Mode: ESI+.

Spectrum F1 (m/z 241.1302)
strong (>30%): 109.076 [C6H9N2+] 170.093 [C7H12N3O2+] 241.130 [C10H17N4O3+ precursor]
medium (5-30%): 110.071 [C5H8N3+] 120.011 122.027 124.087 [C6H10N3+] 126.103 [C6H12N3+] 151.984 153.066 [C7H9N2O2+] 156.077 168.113 [C8H14N3O+] 180.113 [C9H14N3O+] 197.139 [C9H17N4O+] 224.103 [C10H14N3O3+]
weak (<5%): 59.061 [C2H7N2+] 70.066 74.006 74.024 84.081 86.097 95.061 [C5H7N2+] 96.068 97.076 [C5H9N2+] 116.986 120.081 134.997 136.087 [C7H10N3+] 150.103 [C8H12N3+] 158.012 164.082 178.000 179.129 [C9H15N4+] 194.093 [C9H12N3O2+] 195.026 212.103 [C9H14N3O3+]
ID: [M+H]+ of C10H16N4O3. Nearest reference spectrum Anserine, Cn1cncc1CC(NC(=O)CCN)C(=O)O; the fit is partial, so an isomer is as likely. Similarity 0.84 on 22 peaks. Observed at 0.7 min.

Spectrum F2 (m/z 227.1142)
strong (>30%): 86.097 110.071 [C5H8N3+] 114.066 156.077 [C6H10N3O2+] 210.087 [C9H12N3O3+]
medium (5-30%): 70.066 86.060 114.055 122.072 [C6H8N3+] 152.082 [C7H10N3O+] 163.018 164.082 [C8H10N3O+] 180.077 [C8H10N3O2+] 181.029 181.109 [C8H13N4O+] 192.077 [C9H10N3O2+] 227.114 [C9H15N4O3+ precursor]
weak (<5%): 68.050 95.060 [C5H7N2+] 113.964 114.091 136.111 138.067 [C6H8N3O+] 153.139 154.159 181.133 182.154 186.035 198.087 [C8H12N3O3+] 199.144 199.180 209.103 [C9H13N4O2+]
ID: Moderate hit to Carnosine, NCCC(=O)NC(Cc1cnc[nH]1)C(=O)O; C9H14N4O3 as [M+H]+. The formula is firmer than the structure. Belongs to Peptidomimetics. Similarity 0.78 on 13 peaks. Observed at 0.7 min.

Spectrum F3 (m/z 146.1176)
strong (>30%): 60.081 [C3H10N+] 87.044 [C4H7O2+] 146.118 [C7H16NO2+ precursor]
weak (<5%): 118.065
ID: Composition C7H16NO2+; not identified further. Confidence 1.00. Observed at 0.7 min.

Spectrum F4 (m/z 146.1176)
strong (>30%): 60.081 [C3H10N+] 87.044 [C4H7O2+] 146.118 [C7H16NO2+ precursor]
weak (<5%): 118.065
ID: Composition C7H16NO2+; not identified further. Confidence 1.00. Observed at 0.8 min.
Structure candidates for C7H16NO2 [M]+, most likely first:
  Deoxycarnitine, C[N+](C)(C)CCCC(=O)O: 22%
  Acetylcholine, CC(=O)OCC[N+](C)(C)C: 22%
  not listed: 56%

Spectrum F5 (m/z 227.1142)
strong (>30%): 110.071 [C5H8N3+ histidine immonium] 156.077 [C6H10N3O2+ from *NC(Cc1cnc[nH]1)C(=O)O] 210.087 [C9H12N3O3+]
medium (5-30%): 86.097 95.061 [C5H7N2+] 122.071 [C6H8N3+] 152.082 [C7H10N3O+] 164.082 [C8H10N3O+] 180.077 [C8H10N3O2+] 181.108 [C8H13N4O+] 227.114 [C9H15N4O3+ precursor]
weak (<5%): 113.964 138.066 [C6H8N3O+] 192.077 [C9H10N3O2+] 198.088 [C8H12N3O3+] 209.104 [C9H13N4O2+]
ID: Carnosine, C9H14N4O3, [M+H]+, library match (level 2). SMILES NCCC(=O)NC(Cc1cnc[nH]1)C(=O)O. Compound class: Organic acids and derivatives > Peptidomimetics. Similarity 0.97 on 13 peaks. Observed at 0.9 min.

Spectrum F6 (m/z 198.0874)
strong (>30%): 110.071 [C5H8N3+ histidine immonium] 152.082 [C7H10N3O+] 156.077 [C6H10N3O2+]
medium (5-30%): 180.077 [C8H10N3O2+] 198.087 [C8H12N3O3+ precursor]
weak (<5%): 95.060 [C5H7N2+]
ID: Putatively N-Acetylhistidine (C8H11N3O3, [M+H]+): c1(CC(NC(C)=O)C(=O)O)cnc[nH]1. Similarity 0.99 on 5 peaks. Observed at 0.9 min.

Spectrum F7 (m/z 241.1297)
strong (>30%): 109.076 [C6H9N2+] 170.093 [C7H12N3O2+ from *NC(Cc1cncn1C)C(=O)O] 241.130 [C10H17N4O3+ precursor]
medium (5-30%): 110.071 [C5H8N3+ histidine immonium] 124.087 [C6H10N3+] 126.103 [C6H12N3+] 153.066 [C7H9N2O2+ from *C(Cc1cncn1C)C(=O)O] 156.077 168.113 [C8H14N3O+] 180.113 [C9H14N3O+] 197.140 [C9H17N4O+] 224.103 [C10H14N3O3+]
weak (<5%): 59.061 [C2H7N2+] 72.045 [C3H6NO+] 95.060 [C5H7N2+ from *Cc1cncn1C] 96.068 97.076 [C5H9N2+ from *Cc1cncn1C] 122.071 136.087 [C7H10N3+] 150.103 [C8H12N3+] 152.082 164.082 178.098 179.129 [C9H15N4+] 180.077 181.109 194.092 [C9H12N3O2+] 195.124 212.103 [C9H14N3O3+] 223.119 [C10H15N4O2+]
ID: Neutral formula C10H16N4O3 ([M+H]+); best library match Anserine, SMILES NCCC(=O)NC(Cc1cncn1C)C(=O)O. (Peptidomimetics). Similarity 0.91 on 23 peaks. Observed at 1.0 min.

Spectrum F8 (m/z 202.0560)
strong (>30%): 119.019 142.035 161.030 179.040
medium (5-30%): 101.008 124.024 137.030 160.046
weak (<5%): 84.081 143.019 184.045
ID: Unassigned. Observed at 1.0 min.

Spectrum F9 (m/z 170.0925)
strong (>30%): 96.068 109.076 [C6H9N2+] 170.093 [C7H12N3O2+ precursor]
medium (5-30%): 97.076 [C5H9N2+] 124.087 [C6H10N3+] 126.103 [C6H12N3+] 142.035
weak (<5%): 83.061 [C4H7N2+] 86.993 95.060 105.003 110.071 [C5H8N3+] 119.019 125.071 [C6H9N2O+] 128.019 129.020 147.014 153.066 [C7H9N2O2+]
ID: Composition C7H12N3O2+; not identified further. Likely class: Carboxylic acids and derivatives. Possibly formed in the source. Confidence 1.00. Observed at 1.0 min.

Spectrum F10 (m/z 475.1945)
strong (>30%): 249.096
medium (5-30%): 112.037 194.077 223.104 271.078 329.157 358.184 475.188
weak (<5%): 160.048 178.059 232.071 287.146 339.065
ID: Unknown. Observed at 1.0 min.

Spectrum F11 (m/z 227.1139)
strong (>30%): 110.071 [C5H8N3+ histidine immonium] 156.077 [C6H10N3O2+ from *NC(Cc1cnc[nH]1)C(=O)O] 210.087 [C9H12N3O3+]
medium (5-30%): 90.977 122.071 [C6H8N3+] 152.082 [C7H10N3O+] 164.082 [C8H10N3O+] 180.077 [C8H10N3O2+] 181.108 [C8H13N4O+] 227.114 [C9H15N4O3+ precursor]
weak (<5%): 95.060 [C5H7N2+] 114.066 138.066 [C6H8N3O+] 192.077 [C9H10N3O2+] 198.087 [C8H12N3O3+] 209.103 [C9H13N4O2+]
ID: Level 2: Carnosine | C9H14N4O3 | [M+H]+ | NCCC(=O)NC(Cc1cnc[nH]1)C(=O)O Isomers are not excluded. Compound class: Organic acids and derivatives > Peptidomimetics. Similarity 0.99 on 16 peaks. Observed at 1.0 min.

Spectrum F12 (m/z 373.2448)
strong (>30%): 100.076 [C5H10NO+] 343.234 [C16H31N4O4+] 373.245 [C17H33N4O5+ precursor]
medium (5-30%): 58.066 [C3H8N+] 70.066 [C4H8N+] 84.081 [C5H10N+] 88.076 [C4H10NO+] 128.071 [C6H10NO2+] 129.102 [C6H13N2O+] 158.081 [C7H12NO3+] 245.150 [C11H21N2O4+] 314.171 [C14H24N3O5+]
weak (<5%): 60.081 [C3H10N+] 86.060 [C4H8NO+] 101.107 130.087 [C6H12NO2+] 140.071 [C7H10NO2+] 147.113 [C6H15N2O2+] 156.065 175.119 186.076 [C8H12NO4+] 215.139 226.156 241.129 242.150 244.166 [C11H22N3O3+] 319.141
ID: Composition C17H33N4O5+; not identified further. Confidence 0.93. Observed at 1.1 min.

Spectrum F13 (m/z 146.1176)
strong (>30%): 60.081 [C3H10N+] 87.044 [C4H7O2+] 146.118 [C7H16NO2+ precursor]
ID: Composition C7H16NO2+; not identified further. Confidence 1.00. Observed at 1.1 min.
Structure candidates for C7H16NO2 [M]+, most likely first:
  Deoxycarnitine, C[N+](C)(C)CCCC(=O)O: 22%
  Acetylcholine, CC(=O)OCC[N+](C)(C)C: 22%
  not listed: 56%

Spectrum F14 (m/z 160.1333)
strong (>30%): 101.060 [C5H9O2+] 160.133 [C8H18NO2+ precursor]
medium (5-30%): 55.055 [C4H7+] 60.081 [C3H10N+]
weak (<5%): 59.050 83.049 [C5H7O+]
ID: Composition C8H18NO2+; not identified further. Confidence 1.00. Observed at 1.1 min.

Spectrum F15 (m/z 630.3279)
strong (>30%): 70.066 [C4H8N+] 147.077 [C5H11N2O3+] 244.130 [C10H18N3O4+]
medium (5-30%): 84.081 [C5H10N+] 86.060 [C4H8NO+] 86.097 [C5H12N+] 120.081 [C8H10N+] 129.102 [C6H13N2O+] 130.050 [C5H8NO3+] 222.124 [C11H16N3O2+] 227.103 [C10H15N2O4+] 240.135 [C11H18N3O3+]
weak (<5%): 72.081 84.045 127.087 155.082 171.077 217.135 245.129 286.104 369.193 [C20H25N4O3+] 387.204 391.198 [C19H27N4O5+] 630.325 [C30H44N7O8+ precursor]
ID: Ion C30H44N7O8+, likely [M+H]+ of C30H43N7O8; structure open. Likely class: Polypeptides. Confidence 0.98. Observed at 1.2 min.
Structure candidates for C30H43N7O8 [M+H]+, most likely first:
  NCCCCC(NC(=O)C1CCC(=O)N1)C(=O)NC(Cc1ccccc1)C(=O)N1CCCC1C(=O)NC(CCC(N)=O)C(=O)O (in silico): 23%
  not listed: 77%

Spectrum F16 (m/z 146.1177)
strong (>30%): 60.081 [C3H10N+] 87.044 [C4H7O2+] 146.118 [C7H16NO2+ precursor]
ID: Composition C7H16NO2+; not identified further. Confidence 1.00. Observed at 1.2 min.
Structure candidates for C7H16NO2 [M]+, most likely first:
  Deoxycarnitine, C[N+](C)(C)CCCC(=O)O: 33%
  Acetylcholine, CC(=O)OCC[N+](C)(C)C: 16%
  not listed: 51%

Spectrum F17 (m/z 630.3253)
strong (>30%): 70.065 [C4H8N+] 147.077 [C5H11N2O3+] 244.130 [C10H18N3O4+]
medium (5-30%): 84.081 [C5H10N+] 86.060 [C4H8NO+] 86.097 [C5H12N+] 120.081 [C8H10N+] 129.102 [C6H13N2O+] 130.050 [C5H8NO3+] 222.124 [C11H16N3O2+] 227.103 [C10H15N2O4+] 240.134 [C11H18N3O3+] 369.192
weak (<5%): 72.081 101.071 115.087 127.087 143.081 155.082 171.076 217.135 286.104 [C11H16N3O6+] 391.198 [C19H27N4O5+] 630.326 [C30H44N7O8+ precursor]
ID: Ion C30H44N7O8+, likely [M+H]+ of C30H43N7O8; structure open. Likely class: Polypeptides. Confidence 0.98. Observed at 1.2 min.
Structure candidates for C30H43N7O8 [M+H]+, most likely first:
  NCCCCC(NC(=O)C1CCC(=O)N1)C(=O)NC(Cc1ccccc1)C(=O)N1CCCC1C(=O)NC(CCC(N)=O)C(=O)O (in silico): 23%
  not listed: 77%

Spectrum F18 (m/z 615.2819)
strong (>30%): 70.066 [C4H8N+] 247.111
medium (5-30%): 84.081 [C5H10N+] 86.097 [C5H12N+] 129.102 [C6H13N2O+] 150.059 [C5H12NO2S+] 181.097 [C9H13N2O2+] 195.113 [C10H15N2O2+] 209.092 [C10H13N2O3+] 222.124 [C11H16N3O2+] 240.134 [C11H18N3O3+] 351.167 [C16H23N4O5+] 369.178 [C16H25N4O6+]
weak (<5%): 84.045 86.060 102.055 104.053 116.071 133.032 139.087 171.077 205.098 286.141 615.286 [C26H43N6O9S+ precursor]
ID: Ion C26H43N6O9S+, likely [M+H]+ of C26H42N6O9S; structure open. Likely class: Polypeptides. Confidence 0.97. Observed at 1.2 min.
Structure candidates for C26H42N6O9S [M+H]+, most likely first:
  CSCCC(NC(=O)C1CCCN1C(=O)C(CCC(=O)O)NC(=O)C(CCCCN)NC(=O)C1CCC(=O)N1)C(=O)O (in silico): 21%
  not listed: 79%

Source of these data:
Source given for the study: 818|Bacteroides thetaiotaomicron
Acquired on: Q Exactive
Study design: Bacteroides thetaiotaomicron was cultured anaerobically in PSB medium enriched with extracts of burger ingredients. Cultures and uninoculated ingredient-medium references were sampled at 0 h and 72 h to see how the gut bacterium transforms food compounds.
Sample: extract: C18 SPE, methanol-water (1:1); time: 0 h; medium: PSB; treatment: Beef extract; method: C18 reverse phase, positive mode, Q Exactive
Title: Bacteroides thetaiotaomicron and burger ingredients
